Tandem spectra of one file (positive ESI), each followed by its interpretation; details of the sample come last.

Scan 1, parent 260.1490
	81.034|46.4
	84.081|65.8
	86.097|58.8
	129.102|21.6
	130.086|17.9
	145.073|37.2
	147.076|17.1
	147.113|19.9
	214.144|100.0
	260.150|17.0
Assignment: Tentative composition C12H22NO5+. tR 0.4 min.
Annotated peaks: 81.034 = C5H5O+; 84.081 = C5H10N+; 86.097 = C5H12N+; 130.086 = C6H12NO2+; 214.144 = C11H20NO3+; 260.150 = precursor

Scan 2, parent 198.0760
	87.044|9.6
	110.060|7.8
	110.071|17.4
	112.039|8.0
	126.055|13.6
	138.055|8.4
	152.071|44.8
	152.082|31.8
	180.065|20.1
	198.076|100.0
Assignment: Composition C9H12NO4+; not identified further. tR 0.4 min.
Annotated peaks: 87.044 = C4H7O2+; 110.060 = C6H8NO+; 112.039 = C5H6NO2+; 126.055 = C6H8NO2+; 138.055 = C7H8NO2+; 152.071 = C8H10NO2+; 180.065 = C9H10NO3+; 198.076 = precursor

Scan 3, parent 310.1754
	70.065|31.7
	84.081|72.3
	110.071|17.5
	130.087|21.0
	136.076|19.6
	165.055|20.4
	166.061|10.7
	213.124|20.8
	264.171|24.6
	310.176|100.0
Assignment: Ion C15H24N3O4+, likely [M+H]+ of C15H23N3O4; structure open. tR 0.5 min.
Annotated peaks: 70.065 = C4H8N+; 84.081 = C5H10N+; 110.071 = C5H8N3+; 130.087 = C6H12NO2+; 136.076 = C8H10NO+; 165.055 = C9H9O3+; 166.061 = C7H8N3O2+; 213.124 = C10H17N2O3+; 264.171 = C14H22N3O2+; 310.176 = precursor
Ranked candidates for C15H23N3O4 [M+H]+: 0.18 H-Lys-Tyr-OH, NCCCCC(N)C(=O)NC(Cc1ccc(O)cc1)C(=O)O; 0.13 tyrosyllysine, NCCCCC(NC(=O)C(N)Cc1ccc(O)cc1)C(=O)O; 0.69 none of these

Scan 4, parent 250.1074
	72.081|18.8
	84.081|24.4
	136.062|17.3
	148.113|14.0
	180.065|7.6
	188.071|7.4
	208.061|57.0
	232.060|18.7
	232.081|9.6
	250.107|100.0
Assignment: Ion C13H16NO4+, likely [M+H]+ of C13H15NO4; structure open. tR 0.5 min.
Annotated peaks: 72.081 = C4H10N+; 84.081 = C5H10N+; 148.113 = C10H14N+; 180.065 = C9H10NO3+; 188.071 = C11H10NO2+; 208.061 = C10H10NO4+; 250.107 = precursor

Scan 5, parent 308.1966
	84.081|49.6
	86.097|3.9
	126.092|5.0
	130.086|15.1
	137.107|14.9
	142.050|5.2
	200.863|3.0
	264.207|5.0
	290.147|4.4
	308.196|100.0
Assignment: Composition C16H26N3O3+; not identified further. tR 0.7 min.
Annotated peaks: 84.081 = C5H10N+; 86.097 = C5H12N+; 126.092 = C7H12NO+; 130.086 = C6H12NO2+; 137.107 = C8H13N2+; 142.050 = C6H8NO3+; 264.207 = C15H26N3O+; 308.196 = precursor
Ranked candidates for C16H25N3O3 [M+H]+: 0.09 CC(=O)NC(CCCCn1c(C)nc2c1CCCC2)C(=O)O (in silico); 0.04 CC(=O)NC(CCCCn1ccnc1C1CCCC1)C(=O)O (in silico); 0.87 none of these

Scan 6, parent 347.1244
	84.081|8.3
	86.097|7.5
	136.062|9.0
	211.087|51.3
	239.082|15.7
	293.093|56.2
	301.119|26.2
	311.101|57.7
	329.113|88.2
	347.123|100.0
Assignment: Ion C17H19N2O6+, likely [M+H]+ of C17H18N2O6; structure open. Likely class: Harmala alkaloids. tR 2.2 min.
Annotated peaks: 84.081 = C5H10N+; 86.097 = C5H12N+; 211.087 = C13H11N2O+; 239.082 = C14H11N2O2+; 293.093 = C17H13N2O3+; 301.119 = C16H17N2O4+; 311.101 = C17H15N2O4+; 329.113 = C17H17N2O5+; 347.123 = precursor
Ranked candidates for C17H18N2O6 [M+H]+: 0.13 O=C(O)c1cc2c([nH]c3ccccc32)c(C(O)CC(O)C(O)CO)n1 (in silico); 0.04 O=C(O)C(O)CC(O)C(O)C(O)c1nccc2c1[nH]c1ccccc12 (in silico); 0.83 none of these

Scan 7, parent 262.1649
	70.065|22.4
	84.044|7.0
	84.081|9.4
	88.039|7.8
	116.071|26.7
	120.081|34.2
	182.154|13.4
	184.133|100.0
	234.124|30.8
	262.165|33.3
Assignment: Ion C12H24NO5+, likely [M+H]+ of C12H23NO5; structure open. tR 2.2 min.
Annotated peaks: 70.065 = C4H8N+; 84.044 = C4H6NO+; 84.081 = C5H10N+; 88.039 = C3H6NO2+; 116.071 = C5H10NO2+; 120.081 = C8H10N+; 182.154 = C11H20NO+; 184.133 = C10H18NO2+; 262.165 = precursor

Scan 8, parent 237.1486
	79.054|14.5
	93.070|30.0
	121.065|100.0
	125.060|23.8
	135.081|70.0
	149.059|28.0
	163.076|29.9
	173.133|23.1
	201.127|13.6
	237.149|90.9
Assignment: Precursor ion composition C14H21O3+; no structure assigned. tR 2.3 min.
Annotated peaks: 79.054 = C6H7+; 93.070 = C7H9+; 121.065 = C8H9O+; 125.060 = C7H9O2+; 135.081 = C9H11O+; 149.059 = C9H9O2+; 163.076 = C10H11O2+; 173.133 = C13H17+; 201.127 = C14H17O+; 237.149 = precursor

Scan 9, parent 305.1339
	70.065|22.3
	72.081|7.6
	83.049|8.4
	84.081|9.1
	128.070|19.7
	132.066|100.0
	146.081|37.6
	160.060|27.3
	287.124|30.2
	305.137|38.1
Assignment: Ion C12H21N2O7+, likely [M+H]+ of C12H20N2O7; structure open. tR 2.5 min.
Annotated peaks: 70.065 = C4H8N+; 72.081 = C4H10N+; 83.049 = C5H7O+; 84.081 = C5H10N+; 128.070 = C6H10NO2+; 132.066 = C5H10NO3+; 146.081 = C6H12NO3+; 160.060 = C6H10NO4+; 287.124 = C12H19N2O6+; 305.137 = precursor

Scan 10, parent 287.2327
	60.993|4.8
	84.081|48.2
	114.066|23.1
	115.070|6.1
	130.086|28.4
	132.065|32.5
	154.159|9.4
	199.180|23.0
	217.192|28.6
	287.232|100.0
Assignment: Ion C15H31N2O3+, likely [M+H]+ of C15H30N2O3; structure open. tR 2.5 min.
Annotated peaks: 84.081 = C5H10N+; 130.086 = C6H12NO2+; 132.065 = C5H10NO3+; 154.159 = C10H20N+; 199.180 = C11H23N2O+; 217.192 = C11H25N2O2+; 287.232 = precursor
Ranked candidates for C15H30N2O3 [M+H]+: 0.12 CCCCCNCCCCC(NC(=O)CCC)C(=O)O (in silico); 0.88 none of these

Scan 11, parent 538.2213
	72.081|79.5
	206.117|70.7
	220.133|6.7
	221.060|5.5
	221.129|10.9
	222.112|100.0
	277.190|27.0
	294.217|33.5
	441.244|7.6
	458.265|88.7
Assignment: Ion C25H36N3O8S+, likely [M+H]+ of C25H35N3O8S; structure open. tR 2.6 min.
Annotated peaks: 72.081 = C4H10N+; 206.117 = C12H16NO2+; 220.133 = C13H18NO2+; 221.060 = C15H9O2+; 221.129 = C12H17N2O2+; 222.112 = C12H16NO3+; 277.190 = C16H25N2O2+; 294.217 = C16H28N3O2+; 458.265 = C25H36N3O5+

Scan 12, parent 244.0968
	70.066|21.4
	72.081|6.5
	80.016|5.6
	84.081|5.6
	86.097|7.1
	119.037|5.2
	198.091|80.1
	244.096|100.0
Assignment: Composition C14H14NO3+; not identified further. tR 2.6 min.
Annotated peaks: 70.066 = C4H8N+; 198.091 = C13H12NO+; 244.096 = precursor

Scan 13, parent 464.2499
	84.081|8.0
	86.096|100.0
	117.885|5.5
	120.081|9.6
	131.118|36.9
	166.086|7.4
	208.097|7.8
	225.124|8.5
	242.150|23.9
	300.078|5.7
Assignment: Ion C22H34N5O6+, likely [M+H]+ of C22H33N5O6; structure open. tR 2.7 min.
Annotated peaks: 84.081 = C5H10N+; 86.096 = C5H12N+; 120.081 = C8H10N+; 131.118 = C6H15N2O+; 166.086 = C9H12NO2+; 208.097 = C11H14NO3+; 225.124 = C11H17N2O3+; 242.150 = C11H20N3O3+
Ranked candidates for C22H33N5O6 [M+H]+: 0.13 CC(C)CC(N)C(=O)NC(CCC(N)=O)C(=O)NCC(=O)NC(Cc1ccccc1)C(=O)O (in silico); 0.04 CCC(C)C(N)C(=O)NC(CCC(N)=O)C(=O)NCC(=O)NC(Cc1ccccc1)C(=O)O (in silico); 0.83 none of these

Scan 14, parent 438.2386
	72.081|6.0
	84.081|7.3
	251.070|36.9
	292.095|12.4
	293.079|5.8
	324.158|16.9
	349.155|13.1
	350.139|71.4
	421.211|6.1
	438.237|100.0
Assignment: Ion C25H32N3O4+, likely [M+H]+ of C25H31N3O4; structure open. tR 2.9 min.
Annotated peaks: 72.081 = C4H10N+; 84.081 = C5H10N+; 251.070 = C16H11O3+; 324.158 = C20H22NO3+; 349.155 = C21H21N2O3+; 350.139 = C21H20NO4+; 421.211 = C25H29N2O4+; 438.237 = precursor

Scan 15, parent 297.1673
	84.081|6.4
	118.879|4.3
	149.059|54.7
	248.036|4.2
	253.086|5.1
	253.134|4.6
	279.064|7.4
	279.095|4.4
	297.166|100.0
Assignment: Unassigned. tR 3.0 min.

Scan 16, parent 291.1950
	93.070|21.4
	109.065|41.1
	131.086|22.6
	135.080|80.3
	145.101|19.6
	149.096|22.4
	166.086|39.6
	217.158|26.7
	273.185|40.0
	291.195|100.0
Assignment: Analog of 8-[3-oxo-2-[(E)-pent-2-enyl]cyclopenten-1-yl]octanoic acid (CCC=CCC1=C(CCCCCCCC(=O)O)CCC1=O); mass difference -2.0157, -H2. So [M+H]+ of C18H26O3. Treat the relationship as a lead only. tR 3.1 min.
Annotated peaks: 93.070 = C7H9+; 109.065 = C7H9O+; 131.086 = C10H11+; 135.080 = C9H11O+; 145.101 = C11H13+; 149.096 = C10H13O+; 273.185 = C18H25O2+; 291.195 = precursor

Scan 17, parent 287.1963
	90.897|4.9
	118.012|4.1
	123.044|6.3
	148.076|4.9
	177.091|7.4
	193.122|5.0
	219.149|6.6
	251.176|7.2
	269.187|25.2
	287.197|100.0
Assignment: Composition C14H27N2O4+; not identified further. tR 3.1 min.
Annotated peaks: 123.044 = C7H7O2+; 148.076 = C9H10NO+; 177.091 = C11H13O2+; 193.122 = C12H17O2+; 219.149 = C13H19N2O+; 251.176 = C14H23N2O2+; 269.187 = C14H25N2O3+; 287.197 = precursor

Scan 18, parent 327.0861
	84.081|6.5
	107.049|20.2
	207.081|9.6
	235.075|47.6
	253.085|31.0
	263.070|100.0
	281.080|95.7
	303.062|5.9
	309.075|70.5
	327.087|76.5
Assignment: Composition C18H15O6+; not identified further. tR 3.1 min.
Annotated peaks: 107.049 = C7H7O+; 207.081 = C15H11O+; 235.075 = C16H11O2+; 263.070 = C17H11O3+; 281.080 = C17H13O4+; 309.075 = C18H13O5+; 327.087 = precursor

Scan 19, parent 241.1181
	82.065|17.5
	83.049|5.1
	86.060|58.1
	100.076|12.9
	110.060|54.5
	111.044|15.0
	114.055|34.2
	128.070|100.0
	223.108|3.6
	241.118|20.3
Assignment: Composition C11H17N2O4+; not identified further. tR 3.2 min.
Annotated peaks: 82.065 = C5H8N+; 83.049 = C5H7O+; 86.060 = C4H8NO+; 100.076 = C5H10NO+; 110.060 = C6H8NO+; 111.044 = C6H7O2+; 114.055 = C5H8NO2+; 128.070 = C6H10NO2+; 241.118 = precursor

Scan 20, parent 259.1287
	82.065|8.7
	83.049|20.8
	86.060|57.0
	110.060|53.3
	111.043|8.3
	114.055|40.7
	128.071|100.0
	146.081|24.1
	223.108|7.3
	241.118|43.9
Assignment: Composition C11H19N2O5+; not identified further. tR 3.2 min.
Annotated peaks: 82.065 = C5H8N+; 83.049 = C5H7O+; 86.060 = C4H8NO+; 110.060 = C6H8NO+; 111.043 = C6H7O2+; 114.055 = C5H8NO2+; 128.071 = C6H10NO2+; 146.081 = C6H12NO3+; 223.108 = C11H15N2O3+; 241.118 = C11H17N2O4+

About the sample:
Organism: Mus musculus
Mass spectrometer: Q Exactive
Study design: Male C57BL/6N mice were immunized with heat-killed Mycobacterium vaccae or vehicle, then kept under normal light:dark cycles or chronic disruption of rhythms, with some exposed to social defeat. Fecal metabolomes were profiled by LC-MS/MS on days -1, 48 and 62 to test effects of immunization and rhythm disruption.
Material: feces
Setting: normal light:dark cycle
Time: day -1
Latitude and longitude as deposited: 40.10 N, 107.25 W
Strain: C57BL/6N
Social defeat: SD
Method: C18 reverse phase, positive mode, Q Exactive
Treatment: vehicle (borate-buffered saline)
Data set: ONR Primary - Stool
